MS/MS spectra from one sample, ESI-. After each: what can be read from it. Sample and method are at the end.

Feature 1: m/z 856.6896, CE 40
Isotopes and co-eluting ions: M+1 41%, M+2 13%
65.0583 -> I=30
71.0122 -> I=429
72.9917 -> I=55
82.9749 -> I=30
85.0278 -> I=91
87.0070 -> I=48
89.0229 -> I=358
101.0230 -> I=272
113.0229 -> I=156
119.0336 -> I=157
165.0776 -> I=32
179.0551 -> I=107 [C6H11O6-]
237.2211 -> I=62
349.3500 -> I=50
361.8151 -> I=45
367.3606 -> I=65
392.3904 -> I=161 [C26H50NO-]
469.4727 -> I=40
618.6171 -> I=47
648.6309 -> I=560 [C42H82NO3-]
729.3821 -> I=38
810.6841 -> I=999 [C48H92NO8- (CH2O2 lost)]
Call: Composition C49H94NO10-; not identified further. Retention 854 s.

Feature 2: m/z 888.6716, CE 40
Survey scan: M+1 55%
78.9577 -> I=299
255.2330 -> I=745 [C16H31O2-]
281.2479 -> I=86 [C18H33O2-]
283.2649 -> I=96 [C18H35O2-]
337.3137 -> I=383
365.3462 -> I=389
487.6655 -> I=93
554.5817 -> I=86
735.2302 -> I=81
828.6504 -> I=999 [C47H91NO8P- (C2H4O2 lost)]
Call: Ion C49H95NO10P-, likely [M+HCOO]- of C48H94NO8P; structure open. Class: Glycerophospholipids. Retention 845 s.

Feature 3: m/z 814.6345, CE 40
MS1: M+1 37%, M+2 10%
63.0309 -> I=33
69.8816 -> I=27
78.9574 -> I=123
125.9337 -> I=36
140.0104 -> I=59
209.0396 -> I=40
220.8855 -> I=34
252.2845 -> I=35
281.2484 -> I=999 [C18H33O2-]
353.3434 -> I=380
373.8062 -> I=35
726.5572 -> I=42 [C45H77NO4P- (CH12O4 lost)]
814.6356 -> I=334 [C46H89NO8P- precursor]
Call: phosphatidylethanolamine; PE 18:1_23:0; C46H90NO8P; [M-H]-. Chain lengths come from the fragments; sn-positions and double-bond positions are open. Retention 873 s.

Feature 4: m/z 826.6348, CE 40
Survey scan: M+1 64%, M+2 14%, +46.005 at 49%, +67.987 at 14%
78.9574 -> I=130
140.0107 -> I=50
196.0377 -> I=29
226.7640 -> I=22
234.8191 -> I=23
281.2485 -> I=999 [C18H33O2-]
308.3091 -> I=21
337.3148 -> I=28
365.3440 -> I=383
479.7347 -> I=25
779.3217 -> I=37
826.6351 -> I=277 [C47H89NO8P- precursor]
Call: phosphatidylethanolamine; PE 18:1_24:1; C47H90NO8P; [M-H]-. Retention 854 s.

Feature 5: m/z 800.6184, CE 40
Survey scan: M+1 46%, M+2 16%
78.9575 -> I=453
140.0103 -> I=76
168.0419 -> I=60
227.2016 -> I=23
281.2484 -> I=999 [C18H33O2-]
309.2806 -> I=29
337.3107 -> I=46 [C22H41O2-]
339.3275 -> I=383 [C22H43O2-]
400.3609 -> I=23
536.3710 -> I=48 [C27H55NO7P-]
646.7233 -> I=21
800.6187 -> I=332 [C45H87NO8P- precursor]
Call: phosphatidylethanolamine; PE 18:1_22:0; C45H88NO8P; [M-H]-. Retention 856 s.

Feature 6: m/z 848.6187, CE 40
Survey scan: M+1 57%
59.0123 -> I=36
59.0398 -> I=36
61.9867 -> I=139
67.9839 -> I=38
78.9576 -> I=335
140.0109 -> I=64 [C2H7NO4P-]
168.0418 -> I=52
179.1594 -> I=35
196.0373 -> I=51 [C5H11NO5P-]
225.8045 -> I=33
259.2428 -> I=41 [C19H31-]
303.2331 -> I=999 [C20H31O2-]
329.2491 -> I=51 [C22H33O2-]
365.3441 -> I=513
562.3895 -> I=86
734.9083 -> I=35
788.6313 -> I=52
848.6154 -> I=355 [C49H87NO8P- precursor]
Call: Level 3: PE 20:4_24:1 | C49H88NO8P | [M-H]-. Retention 824 s.

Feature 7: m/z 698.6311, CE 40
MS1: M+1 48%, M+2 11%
56.9198 -> I=56
73.9813 -> I=56
127.8304 -> I=59
138.9418 -> I=56
158.1986 -> I=71
267.2328 -> I=221 [C17H31O2-]
352.3583 -> I=97 [C23H46NO-]
353.3438 -> I=164
394.3695 -> I=145 [C25H48NO2-]
396.3881 -> I=175
652.6260 -> I=999 [C41H82NO4- (CH2O2 lost)]
Call: Composition C42H84NO6-; not identified further. Class: Sphingolipids. Retention 853 s.

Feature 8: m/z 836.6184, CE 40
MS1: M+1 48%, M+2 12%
58.9050 -> I=92
78.9575 -> I=367
89.1144 -> I=88
140.0106 -> I=109 [C6H4O4-•]
244.0692 -> I=80
303.2331 -> I=999 [C20H31O2-]
353.3429 -> I=632 [C23H45O2-]
359.1922 -> I=93
453.2926 -> I=108
510.1520 -> I=100
525.6400 -> I=113
525.7155 -> I=116
550.3961 -> I=120
836.6230 -> I=469 [C48H87NO8P- precursor]
Call: Level 3: PE 20:4_23:0 | C48H88NO8P | [M-H]-. Chain lengths come from the fragments; sn-positions and double-bond positions are open. Retention 843 s.

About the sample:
Organism: Mus musculus
Acquired on: Thermo Q Exactive Plus Orbitrap
Preparation in this study: Heart tissue two-phase lipid extraction, dried and resuspended in acetonitrile/isopropanol/water. CSH C18 UHPLC, Q Exactive Plus, positive and negative ESI, full MS plus data-dependent MS/MS.
This injection: treatment: transverse aortic constriction; method: negative ion mode, reversed phase C18; material: heart; time: 3 days post-surgery; genotype: Fgf21 floxed control (wild type)
Dataset: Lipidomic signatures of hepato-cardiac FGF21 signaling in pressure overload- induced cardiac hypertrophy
